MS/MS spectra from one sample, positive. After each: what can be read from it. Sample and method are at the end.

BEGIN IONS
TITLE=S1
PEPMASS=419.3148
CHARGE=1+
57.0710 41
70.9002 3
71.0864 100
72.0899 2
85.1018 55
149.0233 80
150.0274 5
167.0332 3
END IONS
Unknown. RT = 5.3 min CE 30.

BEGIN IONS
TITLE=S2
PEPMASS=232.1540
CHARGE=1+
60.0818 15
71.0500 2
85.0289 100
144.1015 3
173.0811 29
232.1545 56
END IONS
C11H21NO4, seen as [M+H]+: CAR 4:0. RT = 4.3 min CE 30.
Peak assignments: 60.0818 = C3H10N+; 71.0500 = C4H7O+; 85.0289 = C4H5O2+; 144.1015 = C7H14NO2+ (C4H8O2 lost); 173.0811 = C8H13O4+ (C3H9N lost); 232.1545 = C11H22NO4+ precursor

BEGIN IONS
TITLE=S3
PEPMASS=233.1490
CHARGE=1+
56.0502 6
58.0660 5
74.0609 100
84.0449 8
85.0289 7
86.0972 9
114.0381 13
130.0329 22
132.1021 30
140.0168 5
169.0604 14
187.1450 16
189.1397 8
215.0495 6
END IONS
C10H21N2O4+; most likely C10H20N2O4 as [M+H]+. No structure assigned. Likely class: Carboxylic acids and derivatives. RT = 4.6 min CE 30.
Peak assignments: 56.0502 = C3H6N+; 58.0660 = C3H8N+; 74.0609 = C3H8NO+; 84.0449 = C4H6NO+; 85.0289 = C4H5O2+; 86.0972 = C5H12N+; 132.1021 = C6H14NO2+; 187.1450 = C9H19N2O2+ (CH2O2 lost)

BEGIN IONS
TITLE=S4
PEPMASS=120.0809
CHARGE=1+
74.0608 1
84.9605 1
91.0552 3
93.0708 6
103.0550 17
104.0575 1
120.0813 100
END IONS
Composition C8H10N+; not identified further. May be an in-source fragment. RT = 3.9 min CE 30.
Peak assignments: 91.0552 = C7H7+ (CH3N lost); 93.0708 = C7H9+ (HCN lost); 103.0550 = C8H7+ (NH3 lost); 120.0813 = C8H10N+ precursor

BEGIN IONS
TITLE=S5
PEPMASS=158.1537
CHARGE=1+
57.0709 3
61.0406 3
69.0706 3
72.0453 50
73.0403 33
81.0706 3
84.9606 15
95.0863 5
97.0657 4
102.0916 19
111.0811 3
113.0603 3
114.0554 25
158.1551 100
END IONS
C9H20NO+; most likely C9H19NO as [M+H]+. No structure assigned. RT = 5.8 min CE 30.
Peak assignments: 57.0709 = C4H9+; 69.0706 = C5H9+ (C4H11NO lost); 72.0453 = C3H6NO+ (C6H14 lost); 81.0706 = C6H9+ (C3H11NO lost); 95.0863 = C7H11+ (C2H9NO lost); 102.0916 = C5H12NO+ (C4H8 lost); 158.1551 = C9H20NO+ precursor

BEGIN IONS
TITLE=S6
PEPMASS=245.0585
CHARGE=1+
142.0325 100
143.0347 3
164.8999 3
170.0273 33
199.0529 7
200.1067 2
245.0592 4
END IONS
Composition C9H13N2O4S+; not identified further. RT = 4.9 min CE 30.
Peak assignments: 142.0325 = C6H8NOS+; 170.0273 = C7H8NO2S+ (C2H5NO2 lost); 245.0592 = C9H13N2O4S+ precursor

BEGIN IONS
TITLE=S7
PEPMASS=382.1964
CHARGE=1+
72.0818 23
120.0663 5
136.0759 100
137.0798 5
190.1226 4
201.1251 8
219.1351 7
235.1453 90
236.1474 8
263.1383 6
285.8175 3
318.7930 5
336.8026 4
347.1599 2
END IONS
C18H28N3O6+; most likely C18H27N3O6 as [M+H]+. No structure assigned. RT = 4.7 min CE 30.
Peak assignments: 72.0818 = C4H10N+; 120.0663 = C4H10NO3+; 136.0759 = C8H10NO+; 201.1251 = C9H17N2O3+; 219.1351 = C9H19N2O4+; 235.1453 = C13H19N2O2+
Chance of each structure for C18H27N3O6 [M+H]+: Tyr-Val-Thr, CC(C)C(NC(=O)C(N)Cc1ccc(O)cc1)C(=O)NC(C(=O)O)C(C)O: 48%; something else: 52%

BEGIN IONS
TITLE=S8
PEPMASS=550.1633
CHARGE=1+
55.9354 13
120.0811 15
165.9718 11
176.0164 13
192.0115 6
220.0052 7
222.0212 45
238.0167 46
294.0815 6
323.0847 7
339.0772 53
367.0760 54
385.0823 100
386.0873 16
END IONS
Unknown. RT = 4.0 min CE 30.

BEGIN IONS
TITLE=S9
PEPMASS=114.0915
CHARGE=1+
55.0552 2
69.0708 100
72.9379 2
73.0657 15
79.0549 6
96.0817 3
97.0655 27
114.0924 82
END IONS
Composition C6H12NO+; not identified further. RT = 5.9 min CE 30.
Peak assignments: 69.0708 = C5H9+ (CH3NO lost); 73.0657 = C4H9O+ (C2H3N lost); 79.0549 = C6H7+ (H2O + NH3 lost); 97.0655 = C6H9O+ (NH3 lost); 114.0924 = C6H12NO+ precursor

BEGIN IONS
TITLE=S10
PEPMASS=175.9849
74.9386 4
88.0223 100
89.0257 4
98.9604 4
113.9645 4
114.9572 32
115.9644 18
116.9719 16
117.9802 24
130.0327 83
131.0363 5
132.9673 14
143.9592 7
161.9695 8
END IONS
No annotation. RT = 5.0 min CE 30.

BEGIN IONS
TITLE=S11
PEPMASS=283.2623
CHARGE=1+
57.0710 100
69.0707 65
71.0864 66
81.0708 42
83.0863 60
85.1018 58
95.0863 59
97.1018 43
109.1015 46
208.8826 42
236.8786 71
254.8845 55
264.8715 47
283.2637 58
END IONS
Composition C18H35O2+; not identified further. RT = 4.8 min CE 30.
Peak assignments: 57.0710 = C4H9+; 69.0707 = C5H9+; 71.0864 = C5H11+; 81.0708 = C6H9+; 83.0863 = C6H11+; 85.1018 = C6H13+; 95.0863 = C7H11+; 97.1018 = C7H13+; 109.1015 = C8H13+; 283.2637 = C18H35O2+ precursor

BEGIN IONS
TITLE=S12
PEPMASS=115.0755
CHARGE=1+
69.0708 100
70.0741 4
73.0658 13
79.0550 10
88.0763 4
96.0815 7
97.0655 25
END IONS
C6H11O2+; most likely C6H10O2 as [M+H]+. No structure assigned. RT = 5.9 min CE 30.
Peak assignments: 69.0708 = C5H9+ (CH2O2 lost); 73.0658 = C4H9O+ (C2H2O lost); 79.0550 = C6H7+ (2 H2O lost); 97.0655 = C6H9O+ (H2O lost)

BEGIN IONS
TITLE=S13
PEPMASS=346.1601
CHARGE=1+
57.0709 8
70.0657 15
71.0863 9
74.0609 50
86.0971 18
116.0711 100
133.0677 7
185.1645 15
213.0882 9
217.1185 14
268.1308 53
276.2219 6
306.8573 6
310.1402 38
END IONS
C14H24N3O7+; most likely C14H23N3O7 as [M+H]+. No structure assigned. RT = 4.5 min CE 30.
Peak assignments: 57.0709 = C4H9+; 70.0657 = C4H8N+; 71.0863 = C5H11+; 74.0609 = C3H8NO+; 86.0971 = C5H12N+; 116.0711 = C5H10NO2+; 213.0882 = C9H13N2O4+; 217.1185 = C9H17N2O4+; 268.1308 = C12H18N3O4+ (C2H6O3 lost); 310.1402 = C14H20N3O5+ (2 H2O lost)

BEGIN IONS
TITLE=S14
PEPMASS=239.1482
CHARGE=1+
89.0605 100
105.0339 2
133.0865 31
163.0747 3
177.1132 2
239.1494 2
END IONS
Composition C10H23O6+; not identified further. Likely class: Organooxygen compounds. RT = 5.5 min CE 30.
Peak assignments: 89.0605 = C4H9O2+; 133.0865 = C6H13O3+; 239.1494 = C10H23O6+ precursor

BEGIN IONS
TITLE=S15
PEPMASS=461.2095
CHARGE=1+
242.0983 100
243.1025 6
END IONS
Composition C18H34N2NaO10+; not identified further. RT = 4.4 min CE 30.
Peak assignments: 242.0983 = C18H12N+

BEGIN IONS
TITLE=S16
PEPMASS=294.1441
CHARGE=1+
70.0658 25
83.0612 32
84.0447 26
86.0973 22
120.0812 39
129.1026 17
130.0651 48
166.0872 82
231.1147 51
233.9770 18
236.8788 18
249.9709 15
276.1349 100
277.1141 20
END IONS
C14H20N3O4+; most likely C14H19N3O4 as [M+H]+. No structure assigned. RT = 5.2 min CE 30.
Peak assignments: 70.0658 = C4H8N+; 83.0612 = C4H7N2+; 84.0447 = C4H6NO+; 86.0973 = C5H12N+; 120.0812 = C8H10N+; 129.1026 = C6H13N2O+; 130.0651 = C9H8N+; 166.0872 = C9H12NO2+; 231.1147 = C13H15N2O2+ (CH5NO2 lost); 276.1349 = C14H18N3O3+ (H2O lost)
Chance of each structure for C14H19N3O4 [M+H]+: Gln-Phe, NC(=O)CCC(N)C(=O)NC(Cc1ccccc1)C(=O)O: 49%; something else: 51%

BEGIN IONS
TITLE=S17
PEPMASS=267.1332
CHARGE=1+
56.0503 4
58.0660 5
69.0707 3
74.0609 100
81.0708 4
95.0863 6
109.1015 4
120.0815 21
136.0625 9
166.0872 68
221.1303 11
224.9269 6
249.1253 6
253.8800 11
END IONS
Level 2: H-Thr-Phe-OH | C13H18N2O4 | [M+H]+ | CC(O)C(N)C(=O)NC(Cc1ccccc1)C(=O)O. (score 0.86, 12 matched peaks). RT = 5.4 min CE 30.
Peak assignments: 56.0503 = C3H6N+; 58.0660 = C3H8N+; 74.0609 = C3H8NO+; 120.0815 = C8H10N+ phenylalanine immonium; 166.0872 = C9H12NO2+ from *NC(Cc1ccccc1)C(=O)O; 221.1303 = C12H17N2O2+ (CH2O2 lost); 249.1253 = C13H17N2O3+ (H2O lost)

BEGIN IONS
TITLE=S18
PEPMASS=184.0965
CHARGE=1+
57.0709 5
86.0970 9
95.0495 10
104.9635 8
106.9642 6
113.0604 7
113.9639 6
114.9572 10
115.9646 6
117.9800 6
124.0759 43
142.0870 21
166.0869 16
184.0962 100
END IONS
Composition C9H14NO3+; not identified further. RT = 4.5 min CE 30.
Peak assignments: 57.0709 = C4H9+; 86.0970 = C5H12N+ (C4H2O3 lost); 95.0495 = C6H7O+ (C3H7NO2 lost); 113.0604 = C6H9O2+ (C3H5NO lost); 124.0759 = C7H10NO+ (C2H4O2 lost); 142.0870 = C7H12NO2+ (C2H2O lost); 166.0869 = C9H12NO2+ (H2O lost); 184.0962 = C9H14NO3+ precursor

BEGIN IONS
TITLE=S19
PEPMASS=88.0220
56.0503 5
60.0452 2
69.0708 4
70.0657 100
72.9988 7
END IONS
Unassigned. RT = 3.8 min CE 30.

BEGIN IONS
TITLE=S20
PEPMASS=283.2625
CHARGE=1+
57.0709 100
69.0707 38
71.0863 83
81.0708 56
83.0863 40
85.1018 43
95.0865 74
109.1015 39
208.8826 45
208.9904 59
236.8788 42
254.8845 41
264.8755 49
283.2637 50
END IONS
Composition C18H35O2+; not identified further. RT = 5.2 min CE 30.
Peak assignments: 57.0709 = C4H9+; 69.0707 = C5H9+; 71.0863 = C5H11+; 81.0708 = C6H9+; 83.0863 = C6H11+; 85.1018 = C6H13+; 95.0865 = C7H11+; 109.1015 = C8H13+; 283.2637 = C18H35O2+ precursor

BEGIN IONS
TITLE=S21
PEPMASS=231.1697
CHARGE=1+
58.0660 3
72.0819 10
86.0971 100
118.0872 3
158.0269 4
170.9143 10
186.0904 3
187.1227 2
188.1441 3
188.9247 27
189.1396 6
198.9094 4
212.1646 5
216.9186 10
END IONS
C11H23N2O3+; most likely C11H22N2O3 as [M+H]+. No structure assigned. RT = 5.3 min CE 30.
Peak assignments: 72.0819 = C4H10N+; 86.0971 = C5H12N+
Chance of each structure for C11H22N2O3 [M+H]+: Leucylvaline, CC(C)CC(N)C(=O)NC(C(=O)O)C(C)C: 22%; CCCCNCC(=O)NC(C(=O)O)C(C)C: 8%; something else: 70%

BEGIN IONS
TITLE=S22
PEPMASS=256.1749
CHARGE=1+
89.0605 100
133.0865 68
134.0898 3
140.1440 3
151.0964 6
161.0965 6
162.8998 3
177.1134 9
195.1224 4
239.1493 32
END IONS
C10H22O6, seen as [M+NH4]+; assigned to pentaethylene glycol, OCCOCCOCCOCCOCCO. RT = 5.5 min CE 30.
Peak assignments: 89.0605 = C4H9O2+ from *CCOCCO; 133.0865 = C6H13O3+ from *CCOCCOCCO; 151.0964 = C6H15O4+ from *OCCOCCOCCO; 177.1134 = C8H17O4+ from *CCOCCOCCOCCO; 239.1493 = C10H23O6+ (NH3 lost)
Chance of each structure for C10H22O6 [M+NH4]+: pentaethylene glycol, OCCOCCOCCOCCOCCO: 90%; something else: 10%

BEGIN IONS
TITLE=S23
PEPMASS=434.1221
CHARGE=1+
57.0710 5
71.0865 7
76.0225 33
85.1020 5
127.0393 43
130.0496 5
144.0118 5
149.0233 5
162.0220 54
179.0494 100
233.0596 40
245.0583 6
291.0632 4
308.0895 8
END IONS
C16H24N3O9S+; most likely C16H23N3O9S as [M+H]+. No structure assigned. RT = 4.0 min CE 30.
Peak assignments: 57.0710 = C4H9+; 71.0865 = C5H11+; 76.0225 = C2H6NS+; 85.1020 = C6H13+; 127.0393 = C6H7O3+; 130.0496 = C5H8NO3+; 144.0118 = C5H6NO2S+; 149.0233 = C8H5O3+; 162.0220 = C5H8NO3S+; 233.0596 = C8H13N2O4S+; 308.0895 = C13H14N3O6+

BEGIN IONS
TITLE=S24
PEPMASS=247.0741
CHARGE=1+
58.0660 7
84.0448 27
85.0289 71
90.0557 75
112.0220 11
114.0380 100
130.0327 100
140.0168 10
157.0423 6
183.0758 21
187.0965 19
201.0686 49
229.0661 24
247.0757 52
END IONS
Composition C9H15N2O4S+; not identified further. Likely class: Carboxylic acids and derivatives. RT = 5.7 min CE 30.
Peak assignments: 58.0660 = C3H8N+; 84.0448 = C4H6NO+; 85.0289 = C4H5O2+; 90.0557 = C3H8NO2+; 112.0220 = C5H6NS+; 114.0380 = C5H8NS+; 130.0327 = C5H8NOS+; 140.0168 = C6H6NOS+; 187.0965 = C9H15O4+ (N2S lost); 247.0757 = C9H15N2O4S+ precursor

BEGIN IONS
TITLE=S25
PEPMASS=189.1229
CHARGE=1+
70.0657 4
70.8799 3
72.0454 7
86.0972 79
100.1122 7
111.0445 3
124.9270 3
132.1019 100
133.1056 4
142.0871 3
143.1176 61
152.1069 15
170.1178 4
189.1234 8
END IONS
C8H17N2O3+; most likely C8H16N2O3 as [M+H]+. No structure assigned. RT = 4.6 min CE 30.
Peak assignments: 70.0657 = C4H8N+; 72.0454 = C3H6NO+; 86.0972 = C5H12N+; 100.1122 = C6H14N+ (C2H3NO3 lost); 132.1019 = C6H14NO2+ (C2H3NO lost); 143.1176 = C7H15N2O+ (CH2O2 lost); 189.1234 = C8H17N2O3+ precursor
Chance of each structure for C8H16N2O3 [M+H]+: Gly-Ile, CCC(C)C(NC(=O)CN)C(=O)O: 15%; Gly-Leu, CC(C)CC(NC(=O)CN)C(=O)O: 12%; something else: 73%

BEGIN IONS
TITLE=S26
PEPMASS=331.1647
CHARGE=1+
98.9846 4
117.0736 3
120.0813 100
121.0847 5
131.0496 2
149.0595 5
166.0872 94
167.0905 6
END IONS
Composition C18H23N2O4+; not identified further. RT = 3.9 min CE 30.
Peak assignments: 120.0813 = C8H10N+; 149.0595 = C9H9O2+; 166.0872 = C9H12NO2+

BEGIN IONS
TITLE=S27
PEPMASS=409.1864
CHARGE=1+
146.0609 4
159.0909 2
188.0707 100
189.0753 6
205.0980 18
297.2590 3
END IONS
Composition C22H25N4O4+; not identified further. RT = 5.2 min CE 30.
Peak assignments: 146.0609 = C9H8NO+; 188.0707 = C11H10NO2+; 205.0980 = C11H13N2O2+
Chance of each structure for C11H12N2O2 [2M+H]+: Tryptophan, NC(Cc1c[nH]c2ccccc12)C(=O)O: 30%; something else: 70%

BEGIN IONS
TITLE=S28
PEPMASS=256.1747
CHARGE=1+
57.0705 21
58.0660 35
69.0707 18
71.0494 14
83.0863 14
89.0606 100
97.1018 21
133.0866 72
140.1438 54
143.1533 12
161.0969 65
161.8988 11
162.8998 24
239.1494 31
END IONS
Composition C10H26NO6+; not identified further. RT = 5.1 min CE 30.
Peak assignments: 57.0705 = C4H9+; 69.0707 = C5H9+; 71.0494 = C4H7O+; 83.0863 = C6H11+; 89.0606 = C4H9O2+; 97.1018 = C7H13+; 133.0866 = C6H13O3+; 239.1494 = C10H23O6+ (NH3 lost)

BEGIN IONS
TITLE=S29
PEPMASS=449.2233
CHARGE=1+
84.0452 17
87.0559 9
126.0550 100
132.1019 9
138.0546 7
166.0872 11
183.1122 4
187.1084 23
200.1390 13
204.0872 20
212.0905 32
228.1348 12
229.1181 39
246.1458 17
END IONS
C18H33N4O9+; most likely C18H32N4O9 as [M+H]+. No structure assigned. RT = 4.7 min CE 30.
Peak assignments: 84.0452 = C4H6NO+; 87.0559 = C3H7N2O+; 126.0550 = C6H8NO2+; 132.1019 = C6H14NO2+; 138.0546 = C7H8NO2+; 166.0872 = C9H12NO2+; 187.1084 = C8H15N2O3+; 204.0872 = C8H14NO5+; 228.1348 = C10H18N3O3+; 246.1458 = C10H20N3O4+
Chance of each structure for C18H32N4O9 [M+H]+: CC(=O)NC1C(NC(=O)CC(N)C(=O)NC(CC(C)C)C(=O)O)OC(CO)C(O)C1O (in silico): 10%; CCC(C)C(NC(=O)C(N)CC(=O)NC1OC(CO)C(O)C(O)C1NC(C)=O)C(=O)O (in silico): 3%; something else: 87%

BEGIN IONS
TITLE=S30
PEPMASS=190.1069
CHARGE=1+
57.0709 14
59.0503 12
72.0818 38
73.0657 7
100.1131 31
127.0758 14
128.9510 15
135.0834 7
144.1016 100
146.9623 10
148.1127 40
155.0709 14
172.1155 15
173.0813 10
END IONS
Composition C8H16NO4+; not identified further. RT = 5.8 min CE 30.
Peak assignments: 57.0709 = C4H9+; 59.0503 = C3H7O+; 72.0818 = C4H10N+; 73.0657 = C4H9O+; 100.1131 = C6H14N+ (C2H2O4 lost); 127.0758 = C7H11O2+ (CH5NO2 lost); 144.1016 = C7H14NO2+ (CH2O2 lost); 155.0709 = C8H11O3+ (H2O + NH3 lost); 173.0813 = C8H13O4+ (NH3 lost)

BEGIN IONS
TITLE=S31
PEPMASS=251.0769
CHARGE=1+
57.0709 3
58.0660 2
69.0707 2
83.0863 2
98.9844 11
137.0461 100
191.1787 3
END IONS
C10H11N4O4+; most likely C10H10N4O4 as [M+H]+. No structure assigned. RT = 4.2 min CE 30.
Peak assignments: 137.0461 = C5H5N4O+
Chance of each structure for C10H10N4O4 [M+H]+: O=c1[nH]cnc2c1ncn2C1OC(CO)=CC1O: 7%; O=c1[nH]cnc2c1ncn2C1C=C(O)C(CO)O1 (in silico): 4%; something else: 89%

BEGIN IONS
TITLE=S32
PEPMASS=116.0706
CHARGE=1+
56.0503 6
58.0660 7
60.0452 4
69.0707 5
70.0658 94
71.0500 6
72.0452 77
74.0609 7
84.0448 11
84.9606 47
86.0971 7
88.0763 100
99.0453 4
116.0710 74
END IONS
Composition C5H10NO2+; not identified further. May be an in-source fragment. RT = 4.2 min CE 30.
Peak assignments: 56.0503 = C3H6N+ (C2H4O2 lost); 58.0660 = C3H8N+ (C2H2O2 lost); 60.0452 = C2H6NO+ (C3H4O lost); 70.0658 = C4H8N+ (CH2O2 lost); 71.0500 = C4H7O+ (CH3NO lost); 72.0452 = C3H6NO+ (C2H4O lost); 74.0609 = C3H8NO+ (C2H2O lost); 84.0448 = C4H6NO+ (CH4O lost); 88.0763 = C4H10NO+ (CO lost); 99.0453 = C5H7O2+ (NH3 lost); 116.0710 = C5H10NO2+ precursor

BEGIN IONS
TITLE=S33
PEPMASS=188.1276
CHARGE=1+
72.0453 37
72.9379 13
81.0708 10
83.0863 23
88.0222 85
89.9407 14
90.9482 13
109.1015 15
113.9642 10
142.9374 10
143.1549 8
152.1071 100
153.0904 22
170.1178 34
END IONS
Composition C9H18NO3+; not identified further. RT = 5.0 min CE 30.
Peak assignments: 72.0453 = C3H6NO+; 81.0708 = C6H9+; 83.0863 = C6H11+; 109.1015 = C8H13+ (CH5NO3 lost); 152.1071 = C9H14NO+ (2 H2O lost); 170.1178 = C9H16NO2+ (H2O lost)

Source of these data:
Sample origin: Homo sapiens
MS platform: Agilent 6545 QTOF
This injection: material: breast cancer cells; genotype: control (empty vector); strain: MDA-MB-231; extract: 80% methanol; chromatography: Reversed phase; Agilent InfityLab Poroshell 120 SB-C18 (100 x 2.1mm, 2.7um)
Project: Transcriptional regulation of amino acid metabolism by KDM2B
